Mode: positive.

{"id": 1, "precursor_mz": 367.1499, "z": "1+", "mz_array": [68.0846,243.1119,257.0924,259.1069,271.1073,271.1354,281.0927,287.1017,289.1184,299.1020,305.1131,317.1127,335.1233,367.1453], "intensity_array": [8,4,6,3,51,3,7,16,3,20,8,30,100,3], "label": ["","","C14H13N2O3+","","C15H15N2O3+","","C16H13N2O3+","C15H15N2O4+","","C16H15N2O4+","C15H17N2O5+","C16H17N2O5+","C16H19N2O6+",""]}
-> Ion C17H23N2O7+, likely [M+H]+ of C17H22N2O7; structure open. (p = 0.95). It comes off at 3.5 min.

{"id": 2, "precursor_mz": 189.1234, "z": "1+", "mz_array": [86.0968,132.1018,143.1177,165.9812,171.1124,189.1230], "intensity_array": [60,100,66,1,3,12], "label": ["C5H12N+","C6H14NO2+","C7H15N2O+","","","precursor"]}
-> Ion C8H17N2O3+, likely [M+H]+ of C8H16N2O3; structure open. Likely class: Carboxylic acids and derivatives. (p = 0.97). It comes off at 2.0 min.
Structure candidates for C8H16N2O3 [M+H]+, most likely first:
Gly-Ile, CCC(C)C(NC(=O)CN)C(=O)O (0.15)
Gly-Leu, CC(C)CC(NC(=O)CN)C(=O)O (0.12)
something else (0.73)

{"id": 3, "precursor_mz": 289.0818, "z": "1+", "mz_array": [128.0344,144.0806,146.0446,157.0758,158.0964,175.0866,185.0708,202.0867,203.0814,225.0656,243.0763,245.1276,271.0709,289.0813], "intensity_array": [2,100,37,3,4,4,2,2,12,23,5,4,82,57], "label": ["","C10H10N+","C5H8NO4+","","","C10H11N2O+","","","C11H11N2O2+","C13H9N2O2+","C13H11N2O3+","","C14H11N2O4+","precursor"]}
-> Composition C14H13N2O5+; not identified further. (p = 0.97). It comes off at 5.3 min.

{"id": 4, "precursor_mz": 259.1762, "z": "1+", "mz_array": [60.0562,69.0589,86.0602,120.0811,128.0818,144.0805,145.0844,146.0922,154.1228,199.1189,200.1279,217.0981,218.1005,259.1760], "intensity_array": [3,1,1,2,44,2,4,19,4,1,39,1,3,100], "label": ["","","","C8H10N+","C5H10N3O+","","","C5H12N3O2+","C9H16NO+","","C10H18NO3+","","","precursor"]}
-> Ion C11H23N4O3+, likely [M+H]+ of C11H22N4O3; structure open. Likely class: Carboxylic acids and derivatives. (p = 0.95). It comes off at 4.1 min.

{"id": 5, "precursor_mz": 231.1703, "z": "1+", "mz_array": [55.0549,58.0658,68.9794,72.0813,86.0968,132.1018,185.1645,231.1700], "intensity_array": [2,20,1,100,2,6,2,27], "label": ["","C3H8N+","","C4H10N+","","C6H14NO2+","","precursor"]}
-> Ion C11H23N2O3+, likely [M+H]+ of C11H22N2O3; structure open. Likely class: Carboxylic acids and derivatives. (p = 0.98). It comes off at 2.8 min.
Structure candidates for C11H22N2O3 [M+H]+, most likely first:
Valylleucine, CC(C)CC(NC(=O)C(N)C(C)C)C(=O)O (0.08)
ValylIsoleucine, CCC(C)C(NC(=O)C(N)C(C)C)C(=O)O (0.05)
something else (0.87)

{"id": 6, "precursor_mz": 321.1920, "z": "1+", "mz_array": [72.0811,89.1077,114.1028,115.0865,128.1181,129.1021,177.0544,190.0859,247.1436,248.1279,265.1545,290.1497,304.1647,321.1915], "intensity_array": [1,1,2,2,10,4,25,1,5,5,5,2,5,100], "label": ["C4H10N+","","C5H12N3+","C5H11N2O+","C6H14N3+","C6H13N2O+","C10H9O3+","","C14H19N2O2+","C14H18NO3+","C14H21N2O3+","C15H20N3O3+","C16H22N3O3+","precursor"]}
-> Ion C16H25N4O3+, likely [M+H]+ of C16H24N4O3; structure open. Likely class: Cinnamic acids and derivatives. (p = 0.93). It comes off at 5.3 min.
Structure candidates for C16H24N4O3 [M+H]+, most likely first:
CN=C(N)NCCCCNC(=O)C=Cc1ccc(O)c(OC)c1 (in silico) (0.20)
something else (0.80)

{"id": 7, "precursor_mz": 217.1544, "z": "1+", "mz_array": [86.0604,86.0968,132.1018,154.1224,200.1278,217.1543], "intensity_array": [6,16,22,17,100,21], "label": ["C4H8NO+","C5H12N+","C6H14NO2+","C9H16NO+","C10H18NO3+","precursor"]}
-> Ion C10H21N2O3+, likely [M+H]+ of C10H20N2O3; structure open. Likely class: Carboxylic acids and derivatives. (p = 0.99). It comes off at 2.4 min.
Structure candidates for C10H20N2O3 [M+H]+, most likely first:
2-(4-aminobutanoylamino)-4-methylpentanoic acid, CC(C)CC(NC(=O)CCCN)C(=O)O (0.33)
2-(4-aminobutanoylamino)-3-methylpentanoic acid, CCC(C)C(NC(=O)CCCN)C(=O)O (in silico) (0.03)
something else (0.64)

{"id": 8, "precursor_mz": 383.1447, "z": "1+", "mz_array": [68.0283,118.0651,130.0652,154.0647,172.0754,190.0860,254.0800,260.0911,272.0910,302.1023,320.1121,330.0975,348.1073,366.1178], "intensity_array": [14,10,26,7,47,100,7,13,9,7,23,19,81,69], "label": ["","C8H8N+","C9H8N+","C11H8N+","C11H10NO+","C11H12NO2+","","C14H14NO4+","C15H14NO4+","C16H16NO5+","C16H18NO6+","C17H16NO6+","C17H18NO7+","C17H20NO8+"]}
-> Composition C17H23N2O8+; not identified further. (p = 0.99). It comes off at 4.5 min.

{"id": 9, "precursor_mz": 265.1432, "z": "1+", "mz_array": [135.0804,159.1166,161.0960,165.0910,175.0752,175.1116,187.1116,193.0861,201.1273,203.1064,217.1217,229.1216,247.1326,265.1428], "intensity_array": [32,15,17,20,40,17,29,17,27,42,18,25,54,100], "label": ["C9H11O+","C12H15+","C11H13O+","C10H13O2+","C11H11O2+","C12H15O+","C13H15O+","C11H13O3+","C14H17O+","C13H15O2+","C14H17O2+","C15H17O2+","C15H19O3+","precursor"]}
-> Ion C15H21O4+, likely [M+H]+ of C15H20O4; structure open. (p = 0.83). It comes off at 5.3 min.

{"id": 10, "precursor_mz": 289.1179, "z": "1+", "mz_array": [128.0342,144.0806,146.0446,157.0754,158.0964,175.0866,185.0708,202.0862,203.0813,225.0655,243.0761,245.1278,271.0709,289.1174], "intensity_array": [2,100,35,3,4,3,2,2,11,20,3,3,66,24], "label": ["","C10H10N+","C5H8NO4+","","","","","","C11H11N2O2+","C13H9N2O2+","","","","precursor"]}
-> Ion C15H17N2O4+, likely [M+H]+ of C15H16N2O4; structure open. Likely class: Indoles and derivatives. (p = 0.98). It comes off at 5.2 min.
Structure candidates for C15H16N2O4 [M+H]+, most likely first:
O=C(O)CC(C(=O)O)N1CCc2c([nH]c3ccccc23)C1 (in silico) (0.08)
O=C(O)CCN1Cc2[nH]c3ccccc3c2CC1C(=O)O (in silico) (0.07)
something else (0.85)

{"id": 11, "precursor_mz": 337.1757, "z": "1+", "mz_array": [72.0812,84.0811,144.1017,145.0280,161.1283,177.0544,187.1074,216.0657,248.1269,259.0708,277.1548,287.0656,319.0922,337.1752], "intensity_array": [3,1,4,2,17,67,1,1,5,2,2,2,2,100], "label": ["C4H10N+","","C7H14NO2+","","C7H17N2O2+","C10H9O3+","","","","","","","","precursor"]}
-> Ion C17H25N2O5+, likely [M+H]+ of C17H24N2O5; structure open. (p = 0.97). It comes off at 3.2 min.

{"id": 12, "precursor_mz": 234.0971, "z": "1+", "mz_array": [71.0132,72.0813,74.0606,75.0638,88.0396,89.0237,116.0343,118.0863,142.0861,170.0811,188.0915,211.9402,216.0863,234.0954], "intensity_array": [4,75,4,1,5,14,10,20,14,3,100,1,4,6], "label": ["","C4H10N+","","","C3H6NO2+","C3H5O3+","C4H6NO3+","C5H12NO2+","C7H12NO2+","","C8H14NO4+","","C9H14NO5+","precursor"]}
-> Ion C9H16NO6+, likely [M+H]+ of C9H15NO6; structure open. Likely class: Carboxylic acids and derivatives. (p = 1.00). It comes off at 1.9 min.
Structure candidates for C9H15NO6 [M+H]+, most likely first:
CC(C)C(NC(=O)CC(O)C(=O)O)C(=O)O (0.45)
CC(C)C(NC(=O)C(O)CC(=O)O)C(=O)O (0.26)
something else (0.29)

{"id": 13, "precursor_mz": 228.0501, "z": "1+", "mz_array": [74.0242,84.0448,110.0602,111.0442,114.0551,138.0548,139.0388,154.0496,156.0653,168.0290,182.0446,186.0395,200.0553,228.0500], "intensity_array": [6,9,5,5,4,17,55,22,10,7,27,9,18,100], "label": ["C2H4NO2+","C4H6NO+","C6H8NO+","C6H7O2+","C5H8NO2+","C7H8NO2+","C7H7O3+","C7H8NO3+","C7H10NO3+","C7H6NO4+","C8H8NO4+","C7H8NO5+","C8H10NO5+","precursor"]}
-> Ion C9H10NO6+, likely [M+H]+ of C9H9NO6; structure open. (p = 0.72). It comes off at 1.5 min.

{"id": 14, "precursor_mz": 239.1501, "z": "1+", "mz_array": [88.0509,89.0600,119.0602,121.1012,133.0859,134.0963,161.1072,162.0911,179.1177,203.1288,204.1128,215.9358,221.1393,239.1499], "intensity_array": [3,8,3,5,4,33,12,4,8,1,18,2,35,100], "label": ["","","C7H7N2+","C9H13+","","C9H12N+","C10H13N2+","C10H12NO+","C10H15N2O+","C11H15N4+","C11H14N3O+","","","precursor"]}
-> Composition C11H19N4O2+; not identified further. (p = 0.93). It comes off at 2.2 min.

{"id": 15, "precursor_mz": 223.1074, "z": "1+", "mz_array": [58.0656,120.0808,149.0592,166.0860,177.1020,179.1257,200.9720,205.0963,223.1102], "intensity_array": [1,63,2,100,41,3,4,1,11], "label": ["C3H8N+","C8H10N+ phenylalanine immonium","C9H9O2+ from *C(Cc1ccccc1)C(=O)O","C9H12NO2+ from *NC(Cc1ccccc1)C(=O)O","C10H13N2O+","","","C11H13N2O2+","precursor"]}
-> Glycyl-L-phenylalanine, C11H14N2O3, [M+H]+, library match (level 2). SMILES NCC(=O)NC(Cc1ccccc1)C(=O)O. (Carboxylic acids and derivatives). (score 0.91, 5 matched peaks). It comes off at 2.5 min.

{"id": 16, "precursor_mz": 427.2072, "z": "1+", "mz_array": [67.8855,150.0910,167.1183,177.0543,197.1282,248.1275,265.1542,277.1535,343.1646,373.1759,391.1866,404.0390,409.1965,427.2067], "intensity_array": [11,6,12,98,5,5,6,14,64,10,8,4,18,100], "label": ["","C9H12NO+","C9H15N2O+","C10H9O3+","C10H17N2O2+","C14H18NO3+","C14H21N2O3+","","C19H23N2O4+","C20H25N2O5+","C20H27N2O6+","","C20H29N2O7+","precursor"]}
-> Ion C20H31N2O8+, likely [M+H]+ of C20H30N2O8; structure open. (p = 0.97). It comes off at 2.6 min.
Structure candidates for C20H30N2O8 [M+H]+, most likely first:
COc1cc(C=CC(=O)NCCCCNCC(=O)C(O)C(O)C(O)CO)ccc1O (in silico) (0.22)
something else (0.78)

{"id": 17, "precursor_mz": 247.1285, "z": "1+", "mz_array": [70.0293,74.0240,86.0968,88.0398,132.1018,141.1021,155.1179,166.0860,187.1071,201.1232,212.0917,213.0949,229.1181,247.1282], "intensity_array": [9,6,53,14,45,6,6,7,7,100,11,8,7,37], "label": ["C3H4NO+","C2H4NO2+","C5H12N+","C3H6NO2+","C6H14NO2+","C7H13N2O+","C8H15N2O+","C9H12NO2+","C8H15N2O3+","C9H17N2O3+","C10H14NO4+","","C10H17N2O4+","precursor"]}
-> Ion C10H19N2O5+, likely [M+H]+ of C10H18N2O5; structure open. (p = 0.96). It comes off at 1.8 min.
Structure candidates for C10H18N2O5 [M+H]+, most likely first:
beta-Aspartylleucine, CC(C)CC(NC(=O)CC(N)C(=O)O)C(=O)O (0.43)
Asp-Ile, CCC(C)C(NC(=O)C(N)CC(=O)O)C(=O)O (0.03)
something else (0.54)

{"id": 18, "precursor_mz": 178.0860, "z": "1+", "mz_array": [58.0659,88.0219,105.0701,113.9635,119.0494,119.0729,130.0653,132.0807,136.0389,136.0755,150.0911,178.0859], "intensity_array": [1,4,3,1,2,2,1,100,1,18,2,67], "label": ["","","","","","","","C9H10N+","","C8H10NO+","","precursor"]}
-> Composition C10H12NO2+; not identified further. (p = 1.00). It comes off at 1.6 min.

{"id": 19, "precursor_mz": 293.1606, "z": "1+", "mz_array": [84.0447,114.1027,115.0867,131.1286,136.0756,163.0387,165.0545,182.0809,233.1280,234.1122,247.1072,251.9731,276.1342,293.1603], "intensity_array": [2,13,5,2,6,19,2,10,4,4,11,4,11,100], "label": ["C4H6NO+","C5H12N3+","C5H11N2O+","C5H15N4+","C8H10NO+","C9H7O3+","C9H9O3+","C9H12NO3+","C13H17N2O2+","C13H16NO3+","C13H15N2O3+","","C14H18N3O3+","precursor"]}
-> Ion C14H21N4O3+, likely [M+H]+ of C14H20N4O3; structure open. (p = 0.80). It comes off at 2.2 min.
Structure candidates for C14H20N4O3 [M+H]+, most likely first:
Caffeoylagmatine, NC(N)=NCCCCNC(=O)C=Cc1ccc(O)c(O)c1 (0.15)
something else (0.85)

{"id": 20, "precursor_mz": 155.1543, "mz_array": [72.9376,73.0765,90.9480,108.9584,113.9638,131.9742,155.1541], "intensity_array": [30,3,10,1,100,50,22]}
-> No annotation. It comes off at 3.1 min.

{"id": 21, "precursor_mz": 251.1388, "z": "1+", "mz_array": [72.0813,89.1076,115.0867,163.0387,234.1120,251.1384], "intensity_array": [27,55,3,100,32,76], "label": ["C4H10N+ from *CCCCN","C4H13N2+ from *NCCCCN","","C9H7O3+ caffeoyl acylium","C13H16NO3+","precursor"]}
-> Best structure, with high confidence: Caffeoyl putrescin, NCCCCNC(=O)C=Cc1ccc(O)c(O)c1 (C13H18N2O3, [M+H]+). Likely class: Cinnamic acids and derivatives. (p = 0.99). It comes off at 1.5 min.
Structure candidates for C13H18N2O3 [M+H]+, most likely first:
Caffeoyl putrescin, NCCCCNC(=O)C=Cc1ccc(O)c(O)c1 (0.99)
something else (0.01)

{"id": 22, "precursor_mz": 238.1072, "z": "1+", "mz_array": [121.0840,131.0489,132.0806,174.0910,178.0860,192.1015,238.1069], "intensity_array": [1,2,32,11,59,100,60], "label": ["","","C9H10N+","C11H12NO+","C10H12NO2+","C11H14NO2+","precursor"]}
-> Ion C12H16NO4+, likely [M+H]+ of C12H15NO4; structure open. Likely class: Carboxylic acids and derivatives. (p = 1.00). It comes off at 1.7 min.
Structure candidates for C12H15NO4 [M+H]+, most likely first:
2-(2-carboxyethylamino)-3-phenylpropanoic acid, O=C(O)CCNC(Cc1ccccc1)C(=O)O (in silico) (0.22)
something else (0.78)

{"id": 23, "precursor_mz": 271.0711, "z": "1+", "mz_array": [130.0648,157.0758,185.0706,203.0536,203.0813,225.0655,229.0614,253.0595,271.0709], "intensity_array": [1,11,5,1,36,49,1,2,100], "label": ["","C10H9N2+","C11H9N2O+","","","C13H9N2O2+","","","precursor"]}
-> Composition C14H11N2O4+; not identified further. (p = 0.96). It comes off at 5.3 min.

{"id": 24, "precursor_mz": 175.0865, "z": "1+", "mz_array": [91.0546,118.0652,130.0650,151.9383,157.0758,158.0598,175.0864], "intensity_array": [1,88,20,3,100,48,28], "label": ["","C8H8N+","C9H8N+","","C10H9N2+","C10H8NO+","precursor"]}
-> Ion C10H11N2O+, likely [M+H]+ of C10H10N2O; structure open. (p = 1.00). It comes off at 2.6 min.
Structure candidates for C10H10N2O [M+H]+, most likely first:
2-amino-1-(1H-indol-3-yl)ethanone, NCC(=O)c1c[nH]c2ccccc12 (0.33)
something else (0.67)

{"id": 25, "precursor_mz": 302.1134, "z": "1+", "mz_array": [101.0598,125.0709,157.0606,160.0755,169.0605,185.0706,231.0758,239.0814,241.0973,243.1228,256.1090,257.0914,285.0865,302.1130], "intensity_array": [4,9,19,4,11,4,12,13,6,9,7,12,36,100], "label": ["C5H9O2+","C6H9N2O+","C6H9N2O3+","C10H10NO+","C7H9N2O3+","C11H9N2O+","C12H11N2O3+","C14H11N2O2+","C14H13N2O2+","","C14H14N3O2+","C14H13N2O3+","C15H13N2O4+","precursor"]}
-> Composition C15H16N3O4+; not identified further. (p = 0.99). It comes off at 3.0 min.

{"id": 26, "precursor_mz": 289.0817, "z": "1+", "mz_array": [112.0394,132.0441,143.1066,144.1096,158.0595,175.0865,212.1353,229.1433,230.1466,243.0760,271.0713,289.0814], "intensity_array": [3,2,2,2,1,1,1,1,3,100,1,36], "label": ["","","","","","","","","","C13H11N2O3+","","precursor"]}
-> Ion C14H13N2O5+, likely [M+H]+ of C14H12N2O5; structure open. (p = 0.86). It comes off at 2.5 min.

{"id": 27, "precursor_mz": 248.1127, "z": "1+", "mz_array": [71.0133,86.0968,88.0397,89.0237,116.0343,132.1018,156.1018,184.0971,202.1071,224.9274,230.1024,248.1118], "intensity_array": [4,100,5,12,11,25,11,2,81,8,6,7], "label": ["C3H3O2+","C5H12N+","","C3H5O3+","C4H6NO3+","C6H14NO2+","","C9H14NO3+","C9H16NO4+","","C10H16NO5+","precursor"]}
-> Level 3: related to the [M+H]+ ion of 2-(3-carboxypropanoylamino)-3-methylpentanoic acid, CCC(C)C(NC(=O)CCC(=O)O)C(=O)O, with +O (+15.9949 Da). Ion C10H18NO6+, neutral C10H17NO6. Likely change: an extra oxygen (hydroxylated or oxidized form). Treat the relationship as a lead only. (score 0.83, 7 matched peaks). It comes off at 4.2 min.

{"id": 28, "precursor_mz": 217.1546, "z": "1+", "mz_array": [68.9783,86.0604,86.0968,125.0963,132.1018,154.1224,200.1279,217.1544], "intensity_array": [1,6,12,1,23,14,100,21], "label": ["","C4H8NO+","C5H12N+","","C6H14NO2+","C9H16NO+","C10H18NO3+","precursor"]}
-> Ion C10H21N2O3+, likely [M+H]+ of C10H20N2O3; structure open. Likely class: Carboxylic acids and derivatives. (p = 0.99). It comes off at 2.8 min.
Structure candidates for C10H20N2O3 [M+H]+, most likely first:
2-(4-aminobutanoylamino)-4-methylpentanoic acid, CC(C)CC(NC(=O)CCCN)C(=O)O (0.33)
2-(4-aminobutanoylamino)-3-methylpentanoic acid, CCC(C)C(NC(=O)CCCN)C(=O)O (in silico) (0.03)
something else (0.64)

{"id": 29, "precursor_mz": 366.1180, "z": "1+", "mz_array": [118.0651,130.0650,144.0803,154.0647,172.0754,190.0860,260.0907,272.0920,302.1031,307.1536,320.1118,330.0962,348.1076,366.1166], "intensity_array": [14,38,12,7,61,100,19,13,10,9,17,16,40,7], "label": ["C8H8N+","C9H8N+","C10H10N+","C11H8N+","C11H10NO+","C11H12NO2+","","C15H14NO4+","C16H16NO5+","","","","C17H18NO7+","precursor"]}
-> Composition C17H20NO8+; not identified further. (p = 1.00). It comes off at 4.6 min.

{"id": 30, "precursor_mz": 261.1445, "z": "1+", "mz_array": [84.0447,86.0968,130.0498,132.1018,197.1295,198.1123,215.1404,243.1357,244.1172,244.1389,261.1454], "intensity_array": [15,71,13,100,1,16,1,3,18,1,45], "label": ["C4H6NO+","C5H12N+","C5H8NO3+","C6H14NO2+","","C10H16NO3+","","","C11H18NO5+","","precursor"]}
-> gamma-Glutamylleucine, C11H20N2O5, [M+H]+, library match (level 2). SMILES CC(C)CC(NC(=O)CCC(N)C(=O)O)C(=O)O Isomers are not excluded. Compound class: Carboxylic acids and derivatives. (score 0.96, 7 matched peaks). It comes off at 2.6 min.

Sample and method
Organism: Solanum pseudoquina
Acquired on: Q Exactive Plus
Preparation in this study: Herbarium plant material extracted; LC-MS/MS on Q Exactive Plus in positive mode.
Method: positive mode, Q Exactive Plus
Material: herbarium plant specimen
Title: RFA Herbarium Solanum samples 2018
Tags: Solanum, Herbarium
